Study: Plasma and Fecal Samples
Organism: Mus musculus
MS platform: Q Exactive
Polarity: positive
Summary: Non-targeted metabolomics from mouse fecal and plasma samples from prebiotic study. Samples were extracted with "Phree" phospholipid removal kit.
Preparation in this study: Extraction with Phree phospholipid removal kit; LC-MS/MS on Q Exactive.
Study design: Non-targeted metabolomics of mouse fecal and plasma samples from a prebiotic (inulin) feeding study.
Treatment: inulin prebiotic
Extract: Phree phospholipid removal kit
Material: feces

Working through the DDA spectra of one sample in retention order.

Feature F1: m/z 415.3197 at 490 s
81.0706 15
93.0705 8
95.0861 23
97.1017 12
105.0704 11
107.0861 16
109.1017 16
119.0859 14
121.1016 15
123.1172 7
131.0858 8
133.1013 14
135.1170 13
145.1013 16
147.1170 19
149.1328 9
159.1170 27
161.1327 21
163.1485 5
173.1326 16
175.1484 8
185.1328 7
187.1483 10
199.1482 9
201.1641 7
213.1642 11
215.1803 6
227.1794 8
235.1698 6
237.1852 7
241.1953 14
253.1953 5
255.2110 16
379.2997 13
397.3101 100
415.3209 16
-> Composition C27H43O3+; not identified further. Class: Steroids and steroid derivatives. Estimated probability 1.00.
Peak formulas, by exact mass: 81.0706: C6H9+; 93.0705: C7H9+; 95.0861: C7H11+; 97.1017: C7H13+; 105.0704: C8H9+; 107.0861: C8H11+; 109.1017: C8H13+; 119.0859: C9H11+; 121.1016: C9H13+; 123.1172: C9H15+; 131.0858: C10H11+; 133.1013: C10H13+; 135.1170: C10H15+; 145.1013: C11H13+; 147.1170: C11H15+; 149.1328: C11H17+; 159.1170: C12H15+; 161.1327: C12H17+; 163.1485: C12H19+; 173.1326: C13H17+; 175.1484: C13H19+; 185.1328: C14H17+; 187.1483: C14H19+; 199.1482: C15H19+; 201.1641: C15H21+; 213.1642: C16H21+; 215.1803: C16H23+; 227.1794: C17H23+ (C10H20O3 lost); 235.1698: C15H23O2+ (C12H20O lost); 237.1852: C15H25O2+ (C12H18O lost); 241.1953: C18H25+ (C9H18O3 lost); 253.1953: C19H25+ (C8H18O3 lost); 255.2110: C19H27+ (C8H16O3 lost); 379.2997: C27H39O+ (2 H2O lost); 397.3101: C27H41O2+ (H2O lost); 415.3209: C27H43O3+ precursor

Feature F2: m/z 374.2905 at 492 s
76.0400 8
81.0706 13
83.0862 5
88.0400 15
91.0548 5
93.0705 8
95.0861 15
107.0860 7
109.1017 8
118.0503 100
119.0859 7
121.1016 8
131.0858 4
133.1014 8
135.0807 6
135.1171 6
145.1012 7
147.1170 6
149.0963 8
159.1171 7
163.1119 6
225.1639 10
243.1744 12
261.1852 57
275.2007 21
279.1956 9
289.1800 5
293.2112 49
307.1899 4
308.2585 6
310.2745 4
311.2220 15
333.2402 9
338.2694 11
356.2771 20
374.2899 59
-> Ion formula probably C20H40NO5+. Estimated probability 0.63.
Peak formulas, by exact mass: 76.0400: C2H6NO2+; 81.0706: C6H9+; 83.0862: C6H11+; 88.0400: C3H6NO2+; 91.0548: C7H7+; 93.0705: C7H9+; 95.0861: C7H11+; 107.0860: C8H11+; 109.1017: C8H13+; 118.0503: C4H8NO3+; 119.0859: C9H11+; 121.1016: C9H13+; 131.0858: C10H11+; 133.1014: C10H13+; 135.0807: C9H11O+; 135.1171: C10H15+; 145.1012: C11H13+; 147.1170: C11H15+; 149.0963: C10H13O+; 159.1171: C12H15+; 163.1119: C11H15O+; 243.1744: C17H23O+ (C3H17NO4 lost); 261.1852: C17H25O2+ (C3H15NO3 lost); 275.2007: C18H27O2+ (C2H13NO3 lost); 279.1956: C17H27O3+ (C3H13NO2 lost); 293.2112: C18H29O3+ (C2H11NO2 lost); 308.2585: C19H34NO2+ (CH6O3 lost); 310.2745: C19H36NO2+ (CH2O2 + H2O lost); 311.2220: C18H31O4+ (C2H9NO lost); 338.2694: C20H36NO3+ (2 H2O lost); 374.2899: C20H40NO5+ precursor

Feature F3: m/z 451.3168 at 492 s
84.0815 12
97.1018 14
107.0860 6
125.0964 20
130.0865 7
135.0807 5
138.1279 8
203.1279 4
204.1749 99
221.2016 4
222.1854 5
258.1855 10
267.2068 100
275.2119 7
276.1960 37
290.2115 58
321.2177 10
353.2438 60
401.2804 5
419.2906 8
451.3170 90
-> Ion C25H43N2O5+, likely [M+H]+ of C25H42N2O5; structure open. Estimated probability 0.74.
Peak formulas, by exact mass: 84.0815: C5H10N+; 97.1018: C7H13+; 107.0860: C8H11+; 125.0964: C8H13O+; 130.0865: C6H12NO2+; 135.0807: C9H11O+; 138.1279: C9H16N+; 203.1279: C10H19O4+; 204.1749: C14H22N+; 221.2016: C14H25N2+; 222.1854: C14H24NO+; 258.1855: C17H24NO+ (C8H19NO4 lost); 267.2068: C15H27N2O2+ (C10H16O3 lost); 275.2119: C17H27N2O+ (C8H16O4 lost); 276.1960: C17H26NO2+ (C8H17NO3 lost); 290.2115: C18H28NO2+ (C7H15NO3 lost); 321.2177: C18H29N2O3+ (C7H14O2 lost); 353.2438: C19H33N2O4+ (C6H10O lost); 401.2804: C24H37N2O3+ (CH6O2 lost); 419.2906: C24H39N2O4+ (CH4O lost); 451.3170: C25H43N2O5+ precursor

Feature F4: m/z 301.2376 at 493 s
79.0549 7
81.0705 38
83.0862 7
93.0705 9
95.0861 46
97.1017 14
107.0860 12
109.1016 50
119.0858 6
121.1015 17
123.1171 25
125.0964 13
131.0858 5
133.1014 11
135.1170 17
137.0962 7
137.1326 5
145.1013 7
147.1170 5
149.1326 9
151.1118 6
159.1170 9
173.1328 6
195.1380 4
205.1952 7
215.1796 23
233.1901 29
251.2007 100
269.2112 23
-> Ion C17H33O4+, likely [M+H]+ of C17H32O4; structure open. Class: Fatty Acyls. Estimated probability 0.97.
Peak formulas, by exact mass: 79.0549: C6H7+; 81.0705: C6H9+; 83.0862: C6H11+; 93.0705: C7H9+; 95.0861: C7H11+; 97.1017: C7H13+; 107.0860: C8H11+ (C9H22O4 lost); 109.1016: C8H13+ (C9H20O4 lost); 119.0858: C9H11+ (C8H22O4 lost); 121.1015: C9H13+ (C8H20O4 lost); 123.1171: C9H15+ (C8H18O4 lost); 125.0964: C8H13O+ (C9H20O3 lost); 131.0858: C10H11+ (C7H22O4 lost); 133.1014: C10H13+ (C7H20O4 lost); 135.1170: C10H15+ (C7H18O4 lost); 137.0962: C9H13O+ (C8H20O3 lost); 137.1326: C10H17+ (C7H16O4 lost); 145.1013: C11H13+ (C6H20O4 lost); 147.1170: C11H15+ (C6H18O4 lost); 149.1326: C11H17+ (C6H16O4 lost); 151.1118: C10H15O+ (C7H18O3 lost); 159.1170: C12H15+ (C5H18O4 lost); 205.1952: C15H25+ (C2H8O4 lost); 215.1796: C16H23+ (CH10O4 lost); 233.1901: C16H25O+ (CH8O3 lost); 251.2007: C16H27O2+ (CH6O2 lost); 269.2112: C16H29O3+ (CH4O lost)
Structure candidates for C17H32O4 [M+H]+, most likely first: methyl 16-hydroxy-9-oxohexadecanoate, COC(=O)CCCCCCCC(=O)CCCCCCCO (0.49); methyl 16-hydroxy-8-oxohexadecanoate, COC(=O)CCCCCCC(=O)CCCCCCCCO (0.05); not listed (0.46)

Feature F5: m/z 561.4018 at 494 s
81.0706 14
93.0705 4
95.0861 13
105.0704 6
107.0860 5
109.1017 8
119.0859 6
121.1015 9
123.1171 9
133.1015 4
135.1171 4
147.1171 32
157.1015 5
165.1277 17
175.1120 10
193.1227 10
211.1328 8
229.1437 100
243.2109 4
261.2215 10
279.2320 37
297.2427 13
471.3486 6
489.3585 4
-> Ion C30H57O9+, likely [M+H]+ of C30H56O9; structure open. Estimated probability 0.95.
Peak formulas, by exact mass: 81.0706: C6H9+; 93.0705: C7H9+; 95.0861: C7H11+; 105.0704: C8H9+; 107.0860: C8H11+; 109.1017: C8H13+; 119.0859: C9H11+; 121.1015: C9H13+; 123.1171: C9H15+; 133.1015: C10H13+; 135.1171: C10H15+; 147.1171: C11H15+; 157.1015: C12H13+; 165.1277: C11H17O+; 175.1120: C12H15O+; 193.1227: C12H17O2+; 211.1328: C12H19O3+; 229.1437: C12H21O4+; 243.2109: C18H27+; 261.2215: C18H29O+; 279.2320: C18H31O2+; 297.2427: C18H33O3+; 471.3486: C30H47O4+ (H10O5 lost); 489.3585: C30H49O5+ (H8O4 lost)

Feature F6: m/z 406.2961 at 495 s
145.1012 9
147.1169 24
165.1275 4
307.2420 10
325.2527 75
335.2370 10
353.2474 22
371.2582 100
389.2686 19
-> Composition C24H40NO4+; not identified further. Class: Steroids and steroid derivatives. Estimated probability 1.00.
Peak formulas, by exact mass: 145.1012: C11H13+; 147.1169: C11H15+; 165.1275: C11H17O+; 307.2420: C23H31+ (CH9NO4 lost); 325.2527: C23H33O+ (CH7NO3 lost); 335.2370: C24H31O+ (H9NO3 lost); 353.2474: C24H33O2+ (2 H2O + NH3 lost); 371.2582: C24H35O3+ (H2O + NH3 lost); 389.2686: C24H37O4+ (NH3 lost)

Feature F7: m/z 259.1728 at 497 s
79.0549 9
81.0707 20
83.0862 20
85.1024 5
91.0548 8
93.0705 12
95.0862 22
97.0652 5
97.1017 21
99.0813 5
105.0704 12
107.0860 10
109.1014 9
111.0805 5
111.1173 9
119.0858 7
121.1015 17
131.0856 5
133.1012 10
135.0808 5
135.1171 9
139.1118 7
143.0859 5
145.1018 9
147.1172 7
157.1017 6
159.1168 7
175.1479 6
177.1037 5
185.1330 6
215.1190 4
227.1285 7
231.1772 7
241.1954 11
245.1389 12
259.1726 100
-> Composition C14H27O2S+; not identified further. Estimated probability 0.97.
Peak formulas, by exact mass: 79.0549: C6H7+ (C8H20O2S lost); 81.0707: C6H9+ (C8H18O2S lost); 83.0862: C6H11+ (C8H16O2S lost); 91.0548: C7H7+ (C7H20O2S lost); 93.0705: C7H9+ (C7H18O2S lost); 95.0862: C7H11+ (C7H16O2S lost); 97.0652: C6H9O+ (C8H18OS lost); 97.1017: C7H13+ (C7H14O2S lost); 99.0813: C6H11O+ (C8H16OS lost); 105.0704: C8H9+ (C6H18O2S lost); 107.0860: C8H11+ (C6H16O2S lost); 109.1014: C8H13+ (C6H14O2S lost); 111.0805: C7H11O+ (C7H16OS lost); 111.1173: C8H15+ (C6H12O2S lost); 119.0858: C9H11+ (C5H16O2S lost); 121.1015: C9H13+ (C5H14O2S lost); 131.0856: C10H11+ (C4H16O2S lost); 133.1012: C10H13+ (C4H14O2S lost); 135.0808: C9H11O+ (C5H16OS lost); 135.1171: C10H15+ (C4H12O2S lost); 139.1118: C9H15O+ (C5H12OS lost); 145.1018: C11H13+ (C3H14O2S lost); 147.1172: C11H15+ (C3H12O2S lost); 159.1168: C12H15+ (C2H12O2S lost); 175.1479: C13H19+ (CH8O2S lost); 231.1772: C13H27OS+ (CO lost); 259.1726: C14H27O2S+ precursor

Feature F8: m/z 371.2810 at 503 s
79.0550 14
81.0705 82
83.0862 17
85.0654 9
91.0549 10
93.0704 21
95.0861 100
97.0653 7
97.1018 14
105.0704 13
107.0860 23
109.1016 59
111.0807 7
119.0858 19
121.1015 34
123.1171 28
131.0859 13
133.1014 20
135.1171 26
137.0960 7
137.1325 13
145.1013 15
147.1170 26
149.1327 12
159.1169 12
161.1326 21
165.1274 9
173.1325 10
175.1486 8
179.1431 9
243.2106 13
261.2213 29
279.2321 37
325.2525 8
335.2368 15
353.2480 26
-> Composition C21H39O5+; not identified further. Estimated probability 1.00.
Peak formulas, by exact mass: 79.0550: C6H7+; 81.0705: C6H9+; 83.0862: C6H11+; 85.0654: C5H9O+; 91.0549: C7H7+; 93.0704: C7H9+; 95.0861: C7H11+; 97.0653: C6H9O+; 97.1018: C7H13+; 105.0704: C8H9+; 107.0860: C8H11+; 109.1016: C8H13+; 111.0807: C7H11O+; 119.0858: C9H11+; 121.1015: C9H13+; 123.1171: C9H15+; 131.0859: C10H11+; 133.1014: C10H13+; 135.1171: C10H15+; 137.0960: C9H13O+; 137.1325: C10H17+; 145.1013: C11H13+; 147.1170: C11H15+; 149.1327: C11H17+; 159.1169: C12H15+; 161.1326: C12H17+; 165.1274: C11H17O+; 173.1325: C13H17+ (C8H22O5 lost); 175.1486: C13H19+ (C8H20O5 lost); 179.1431: C12H19O+ (C9H20O4 lost); 243.2106: C18H27+ (C3H12O5 lost); 261.2213: C18H29O+ (C3H10O4 lost); 279.2321: C18H31O2+ (C3H8O3 lost)
